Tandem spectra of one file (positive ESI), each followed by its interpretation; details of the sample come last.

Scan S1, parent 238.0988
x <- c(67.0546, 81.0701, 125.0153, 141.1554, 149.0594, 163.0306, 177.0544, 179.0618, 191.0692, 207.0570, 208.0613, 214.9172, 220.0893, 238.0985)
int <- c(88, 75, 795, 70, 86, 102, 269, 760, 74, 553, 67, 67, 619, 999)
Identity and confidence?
Best structure, with high confidence: Ketamine, CNC1(c2ccccc2Cl)CCCCC1=O (C13H16ClNO, [M+H]+). Likely class: Benzene and substituted derivatives. Eluted at 2.7 min.
Peak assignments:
238.0985: C13H17ClNO+ (precursor)
220.0893: C13H15ClN+
207.0570: C12H12ClO+
179.0618: C11H12Cl+
163.0306: C10H8Cl+
125.0153: C7H6Cl+ chlorobenzyl
81.0701: C6H9+
67.0546: C5H7+
Chance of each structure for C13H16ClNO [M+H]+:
0.91 Ketamine, CNC1(c2ccccc2Cl)CCCCC1=O
0.09 none of these

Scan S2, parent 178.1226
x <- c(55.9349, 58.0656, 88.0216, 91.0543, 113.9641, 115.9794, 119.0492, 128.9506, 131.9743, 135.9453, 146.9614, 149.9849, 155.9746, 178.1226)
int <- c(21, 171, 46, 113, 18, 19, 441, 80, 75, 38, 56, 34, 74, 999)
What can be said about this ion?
Composition C11H16NO+; not identified further. Eluted at 2.4 min.
Peak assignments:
178.1226: C11H16NO+ (precursor)
119.0492: C8H7O+
91.0543: C7H7+
58.0656: C3H8N+
Chance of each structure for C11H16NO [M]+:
0.28 (2-formylphenyl)methyl-trimethylazanium, C[N+](C)(C)Cc1ccccc1C=O
0.17 trimethyl(phenacyl)azanium, C[N+](C)(C)CC(=O)c1ccccc1
0.11 (3-formylphenyl)methyl-trimethylazanium, C[N+](C)(C)Cc1cccc(C=O)c1
0.07 (4-formylphenyl)methyl-trimethylazanium, C[N+](C)(C)Cc1ccc(C=O)cc1
0.37 none of these

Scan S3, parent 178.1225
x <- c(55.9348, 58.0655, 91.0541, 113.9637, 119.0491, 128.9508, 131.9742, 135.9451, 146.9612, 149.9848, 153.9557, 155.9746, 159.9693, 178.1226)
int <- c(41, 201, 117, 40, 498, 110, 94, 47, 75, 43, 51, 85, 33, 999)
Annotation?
Composition C11H16NO+; not identified further. Eluted at 1.9 min.
Peak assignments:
178.1226: C11H16NO+ (precursor)
119.0491: C8H7O+
91.0541: C7H7+
58.0655: C3H8N+
Chance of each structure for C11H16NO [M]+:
0.28 (2-formylphenyl)methyl-trimethylazanium, C[N+](C)(C)Cc1ccccc1C=O
0.17 trimethyl(phenacyl)azanium, C[N+](C)(C)CC(=O)c1ccccc1
0.11 (3-formylphenyl)methyl-trimethylazanium, C[N+](C)(C)Cc1cccc(C=O)c1
0.07 (4-formylphenyl)methyl-trimethylazanium, C[N+](C)(C)Cc1ccc(C=O)cc1
0.37 none of these

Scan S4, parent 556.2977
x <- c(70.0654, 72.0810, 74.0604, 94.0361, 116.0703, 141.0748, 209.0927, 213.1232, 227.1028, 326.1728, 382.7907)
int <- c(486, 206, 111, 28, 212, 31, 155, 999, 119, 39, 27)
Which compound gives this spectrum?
C25H42N5O9+; most likely C25H41N5O9 as [M+H]+. No structure assigned. Eluted at 2.4 min.
Peak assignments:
227.1028: C10H15N2O4+
213.1232: C10H17N2O3+
209.0927: C10H13N2O3+
116.0703: C5H10NO2+
74.0604: C3H8NO+
72.0810: C4H10N+
70.0654: C4H8N+
Chance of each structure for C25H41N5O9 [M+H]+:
0.20 CC(=O)NC(C(=O)NC(C(=O)NC(C(=O)N1CCCC1C(=O)N1CCCC1C(=O)O)C(C)C)C(C)O)C(C)O (in silico)
0.80 none of these

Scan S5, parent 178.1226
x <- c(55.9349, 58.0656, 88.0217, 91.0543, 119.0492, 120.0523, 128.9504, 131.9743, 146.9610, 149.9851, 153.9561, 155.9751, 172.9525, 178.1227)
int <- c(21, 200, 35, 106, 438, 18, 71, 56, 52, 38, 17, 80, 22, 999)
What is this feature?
Composition C11H16NO+; not identified further. Eluted at 2.6 min.
Peak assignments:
178.1227: C11H16NO+ (precursor)
119.0492: C8H7O+
91.0543: C7H7+
58.0656: C3H8N+
Chance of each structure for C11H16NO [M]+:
0.28 (2-formylphenyl)methyl-trimethylazanium, C[N+](C)(C)Cc1ccccc1C=O
0.17 trimethyl(phenacyl)azanium, C[N+](C)(C)CC(=O)c1ccccc1
0.11 (3-formylphenyl)methyl-trimethylazanium, C[N+](C)(C)Cc1cccc(C=O)c1
0.07 (4-formylphenyl)methyl-trimethylazanium, C[N+](C)(C)Cc1ccc(C=O)cc1
0.37 none of these

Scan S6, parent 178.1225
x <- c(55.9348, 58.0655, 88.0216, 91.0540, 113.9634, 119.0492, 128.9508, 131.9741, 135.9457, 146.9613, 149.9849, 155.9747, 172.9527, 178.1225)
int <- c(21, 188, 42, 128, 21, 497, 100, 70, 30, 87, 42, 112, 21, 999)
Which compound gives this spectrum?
Composition C11H16NO+; not identified further. Eluted at 2.3 min.
Peak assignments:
178.1225: C11H16NO+ (precursor)
119.0492: C8H7O+
91.0540: C7H7+
58.0655: C3H8N+
Chance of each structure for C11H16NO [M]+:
0.28 (2-formylphenyl)methyl-trimethylazanium, C[N+](C)(C)Cc1ccccc1C=O
0.17 trimethyl(phenacyl)azanium, C[N+](C)(C)CC(=O)c1ccccc1
0.11 (3-formylphenyl)methyl-trimethylazanium, C[N+](C)(C)Cc1cccc(C=O)c1
0.07 (4-formylphenyl)methyl-trimethylazanium, C[N+](C)(C)Cc1ccc(C=O)cc1
0.37 none of these

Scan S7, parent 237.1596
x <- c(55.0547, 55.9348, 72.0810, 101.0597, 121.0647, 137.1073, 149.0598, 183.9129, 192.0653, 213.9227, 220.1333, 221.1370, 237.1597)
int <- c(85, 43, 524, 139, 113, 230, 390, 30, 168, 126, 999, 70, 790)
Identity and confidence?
C13H21N2O2+; most likely C13H20N2O2 as [M+H]+. No structure assigned. Eluted at 0.8 min.
Peak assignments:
237.1597: C13H21N2O2+ (precursor)
220.1333: C13H18NO2+
149.0598: C9H9O2+
137.1073: C8H13N2+
121.0647: C8H9O+
101.0597: C5H9O2+
72.0810: C4H10N+
55.0547: C4H7+
Chance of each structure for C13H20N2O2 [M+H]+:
0.25 N-(4-aminobutyl)-3-(4-hydroxyphenyl)propanimidic acid, NCCCCNC(=O)CCc1ccc(O)cc1
0.10 NCCCCNC(=O)CCc1cccc(O)c1 (in silico)
0.08 N-(4-aminobutyl)-3-(2-hydroxyphenyl)propanamide, NCCCCNC(=O)CCc1ccccc1O
0.57 none of these

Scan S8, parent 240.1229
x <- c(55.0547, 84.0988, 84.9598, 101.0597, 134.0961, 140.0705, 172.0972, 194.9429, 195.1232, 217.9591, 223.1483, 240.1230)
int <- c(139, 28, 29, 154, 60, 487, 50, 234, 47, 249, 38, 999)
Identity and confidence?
Composition C12H18NO4+; not identified further. Eluted at 1.2 min.
Peak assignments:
240.1230: C12H18NO4+ (precursor)
172.0972: C8H14NO3+
140.0705: C7H10NO2+
134.0961: C9H12N+
101.0597: C5H9O2+
55.0547: C4H7+

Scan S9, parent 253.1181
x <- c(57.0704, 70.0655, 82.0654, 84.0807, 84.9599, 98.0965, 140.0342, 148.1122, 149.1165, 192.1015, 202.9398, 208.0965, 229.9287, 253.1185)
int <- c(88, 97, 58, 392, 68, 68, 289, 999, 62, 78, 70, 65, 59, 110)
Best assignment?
Composition C12H17N2O4+; not identified further. Eluted at 0.6 min.
Peak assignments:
253.1185: C12H17N2O4+ (precursor)
208.0965: C11H14NO3+
192.1015: C11H14NO2+
148.1122: C10H14N+
140.0342: C6H6NO3+
98.0965: C6H12N+
84.0807: C5H10N+
82.0654: C5H8N+
70.0655: C4H8N+
57.0704: C4H9+

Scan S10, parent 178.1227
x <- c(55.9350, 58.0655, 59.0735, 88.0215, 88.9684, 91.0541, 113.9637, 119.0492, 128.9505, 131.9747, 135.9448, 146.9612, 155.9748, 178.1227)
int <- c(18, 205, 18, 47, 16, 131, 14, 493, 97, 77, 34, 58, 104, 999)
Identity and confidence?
Composition C11H16NO+; not identified further. Eluted at 2.8 min.
Peak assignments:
178.1227: C11H16NO+ (precursor)
119.0492: C8H7O+
91.0541: C7H7+
58.0655: C3H8N+
Chance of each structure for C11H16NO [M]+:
0.28 (2-formylphenyl)methyl-trimethylazanium, C[N+](C)(C)Cc1ccccc1C=O
0.17 trimethyl(phenacyl)azanium, C[N+](C)(C)CC(=O)c1ccccc1
0.11 (3-formylphenyl)methyl-trimethylazanium, C[N+](C)(C)Cc1cccc(C=O)c1
0.07 (4-formylphenyl)methyl-trimethylazanium, C[N+](C)(C)Cc1ccc(C=O)cc1
0.37 none of these

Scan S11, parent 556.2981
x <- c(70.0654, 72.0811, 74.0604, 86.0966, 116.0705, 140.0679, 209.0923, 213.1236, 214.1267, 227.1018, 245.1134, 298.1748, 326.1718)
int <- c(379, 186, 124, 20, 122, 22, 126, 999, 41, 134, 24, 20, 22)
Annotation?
Composition C25H42N5O9+; not identified further. Likely class: Polypeptides. Eluted at 2.6 min.
Peak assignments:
227.1018: C10H15N2O4+
213.1236: C10H17N2O3+
209.0923: C10H13N2O3+
116.0705: C5H10NO2+
74.0604: C3H8NO+
72.0811: C4H10N+
70.0654: C4H8N+

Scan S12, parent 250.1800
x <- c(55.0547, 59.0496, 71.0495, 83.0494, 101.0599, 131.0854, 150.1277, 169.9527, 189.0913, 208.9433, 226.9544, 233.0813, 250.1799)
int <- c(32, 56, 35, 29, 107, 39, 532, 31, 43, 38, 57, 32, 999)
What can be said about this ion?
Composition C15H24NO2+; not identified further. Eluted at 3.1 min.
Peak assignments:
250.1799: C15H24NO2+ (precursor)
150.1277: C10H16N+
131.0854: C10H11+
101.0599: C5H9O2+
83.0494: C5H7O+
71.0495: C4H7O+
59.0496: C3H7O+
55.0547: C4H7+

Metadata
Organism: Mus musculus
Mass spectrometer: Q Exactive
Preparation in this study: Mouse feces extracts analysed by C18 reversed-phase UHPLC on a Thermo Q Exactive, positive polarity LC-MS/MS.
Medium: normal chow diet
Material: feces
Genotype: Fpr1 knockout
Data set: SEED - Fpr1
